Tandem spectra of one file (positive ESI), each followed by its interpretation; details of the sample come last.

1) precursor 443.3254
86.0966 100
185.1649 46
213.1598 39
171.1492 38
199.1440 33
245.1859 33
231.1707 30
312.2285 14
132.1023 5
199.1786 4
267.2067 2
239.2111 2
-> Assigned ions: 245.1859 C12H25N2O3+, 213.1598 C11H21N2O2+, 199.1440 C10H19N2O2+, 185.1649 C10H21N2O+, 171.1492 C9H19N2O+, 86.0966 C5H12N+. Likely formula C22H42N4O5 ([M+H]+, ion C22H43N4O5+). tR 2.7 min.

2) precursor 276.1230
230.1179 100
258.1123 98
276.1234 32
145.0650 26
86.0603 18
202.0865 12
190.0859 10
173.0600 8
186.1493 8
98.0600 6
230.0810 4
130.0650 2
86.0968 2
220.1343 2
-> Fragment formulas: 258.1123 C15H16NO3+, 230.1179 C14H16NO2+. Likely formula C15H17NO4 ([M+H]+, ion C15H18NO4+). tR 2.7 min.

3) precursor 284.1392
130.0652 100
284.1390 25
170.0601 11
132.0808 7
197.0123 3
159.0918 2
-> Characteristic ions: 130.0652 indolylmethyl (quinolinium). Neutral formula C16H17N3O2 ([M+H]+); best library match cyclo(L-Trp-L-Pro), SMILES O=C1NC(Cc2c[nH]c3ccccc23)C(=O)N2CCCC12. tR 2.6 min.

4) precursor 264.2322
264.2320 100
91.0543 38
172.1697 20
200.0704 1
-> Fragments: 172.1697 C10H22NO+, 91.0543 C7H7+. Likely formula C17H29NO ([M+H]+, ion C17H30NO+). Class: Benzene and substituted derivatives. tR 2.6 min.
Possible structures (probability): benzyl-dimethyl-[2-(4-methylpentoxy)ethyl]azanium, CC(C)CCCOCC[N+](C)(C)Cc1ccccc1 as [M]+ (7%) | 10-(benzylamino)decan-1-ol, OCCCCCCCCCCNCc1ccccc1 as [M+H]+ (4%) | none of these (89%)

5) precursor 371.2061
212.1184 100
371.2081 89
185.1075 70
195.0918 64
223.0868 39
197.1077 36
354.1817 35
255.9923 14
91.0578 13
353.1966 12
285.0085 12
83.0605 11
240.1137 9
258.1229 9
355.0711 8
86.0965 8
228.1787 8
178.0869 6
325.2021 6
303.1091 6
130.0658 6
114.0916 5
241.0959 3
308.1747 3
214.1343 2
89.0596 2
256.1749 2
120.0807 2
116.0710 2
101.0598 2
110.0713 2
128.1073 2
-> Fragments: 212.1184 C13H14N3+, 195.0918 C13H11N2+, 185.1075 C12H13N2+. Likely formula C20H26N4O3 ([M+H]+, ion C20H27N4O3+). tR 2.6 min.

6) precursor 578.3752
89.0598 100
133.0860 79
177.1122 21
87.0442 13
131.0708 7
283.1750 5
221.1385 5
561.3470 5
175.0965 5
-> Fragments: 177.1122 C8H17O4+, 133.0860 C6H13O3+, 89.0598 C4H9O2+, 87.0442 C4H7O2+. Likely formula C25H52O13 ([M+NH4]+, ion C25H56NO13+). tR 2.6 min.
Possible structures for C25H52O13 [M+NH4]+ (probability): COCCOCCOCCOCCOCCOCCOCCOCCOCCOCCOCCOCCO (30%) | CC(O)COCCOCCOCCOCCOCCOCCOCCOCCOCCOCCOCCO (13%) | OCCCOCCOCCOCCOCCOCCOCCOCCOCCOCCOCCOCCO (in silico) (4%) | none of these (53%)

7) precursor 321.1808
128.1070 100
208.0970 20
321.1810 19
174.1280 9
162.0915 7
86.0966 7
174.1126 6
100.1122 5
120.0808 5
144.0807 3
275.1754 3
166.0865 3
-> Fragments: 208.0970 C11H14NO3+, 128.1070 C7H14NO+. Likely formula C17H24N2O4 ([M+H]+, ion C17H25N2O4+). tR 2.6 min.
Possible structures for C17H24N2O4 [M+H]+ (probability): CC(=O)NC(CC(C)C)C(=O)NC(Cc1ccccc1)C(=O)O (14%) | none of these (86%)

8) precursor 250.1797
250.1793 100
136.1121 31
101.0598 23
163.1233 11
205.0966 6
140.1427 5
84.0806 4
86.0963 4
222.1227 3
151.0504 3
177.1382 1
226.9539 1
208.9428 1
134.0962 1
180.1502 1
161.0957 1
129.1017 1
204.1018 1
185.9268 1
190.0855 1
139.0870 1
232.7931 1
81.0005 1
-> Assigned ions: 140.1427 C9H18N+, 136.1121 C9H14N+, 101.0598 C5H9O2+, 86.0963 C5H12N+, 84.0806 C5H10N+. Ion formula C15H24NO2+; adduct and structure open. tR 2.7 min.

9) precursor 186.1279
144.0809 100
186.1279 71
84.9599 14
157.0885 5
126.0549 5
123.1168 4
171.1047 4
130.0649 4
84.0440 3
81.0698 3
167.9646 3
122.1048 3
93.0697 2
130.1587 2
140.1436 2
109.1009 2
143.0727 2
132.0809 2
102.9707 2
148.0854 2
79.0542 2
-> Likely formula C13H15N ([M+H]+, ion C13H16N+). tR 2.6 min.

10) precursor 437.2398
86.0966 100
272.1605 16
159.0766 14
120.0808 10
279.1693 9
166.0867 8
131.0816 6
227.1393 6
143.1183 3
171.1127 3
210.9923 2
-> Fragment formulas: 272.1605 C12H22N3O4+, 159.0766 C6H11N2O3+, 120.0808 C8H10N+, 86.0966 C5H12N+. Likely formula C21H32N4O6 ([M+H]+, ion C21H33N4O6+). tR 2.6 min.

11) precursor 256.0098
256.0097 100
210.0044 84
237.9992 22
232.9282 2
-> Fragments: 237.9992 C10H8NO2S2+, 210.0044 C9H8NOS2+. Likely formula C10H9NO3S2 ([M+H]+, ion C10H10NO3S2+). tR 2.7 min.
Possible structures for C10H9NO3S2 [M+H]+ (probability): 2-[(6-methoxy-1,3-benzothiazol-2-yl)sulfanyl]acetic acid, COc1ccc2nc(SCC(=O)O)sc2c1 (46%) | 2-[(5-methoxy-1,3-benzothiazol-2-yl)sulfanyl]acetic acid, COc1ccc2sc(SCC(=O)O)nc2c1 (10%) | none of these (44%)

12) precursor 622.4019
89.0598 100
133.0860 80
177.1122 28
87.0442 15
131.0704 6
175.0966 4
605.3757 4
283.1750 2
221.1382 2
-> Fragment formulas: 177.1122 C8H17O4+, 175.0966 C8H15O4+, 133.0860 C6H13O3+, 131.0704 C6H11O3+, 89.0598 C4H9O2+, 87.0442 C4H7O2+. Likely formula C27H56O14 ([M+NH4]+, ion C27H60NO14+). Class: Organooxygen compounds. tR 2.7 min.
Possible structures for C27H56O14 [M+NH4]+ (probability): COCCOCCOCCOCCOCCOCCOCCOCCOCCOCCOCCOCCOCCO (30%) | CC(O)COCCOCCOCCOCCOCCOCCOCCOCCOCCOCCOCCOCCO (in silico) (4%) | none of these (66%)

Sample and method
Species: Amycolatopsis
Acquired on: Q-Exactive
Study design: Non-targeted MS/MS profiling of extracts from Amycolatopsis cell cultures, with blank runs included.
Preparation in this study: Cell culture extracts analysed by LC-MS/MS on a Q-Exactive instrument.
Sample: material: cell culture extract; method: Q-Exactive LC-MS/MS
Data set: Amycolatopsis Extracts
Keywords: Amycolatopsis, LC-MS/MS, extracts
Repository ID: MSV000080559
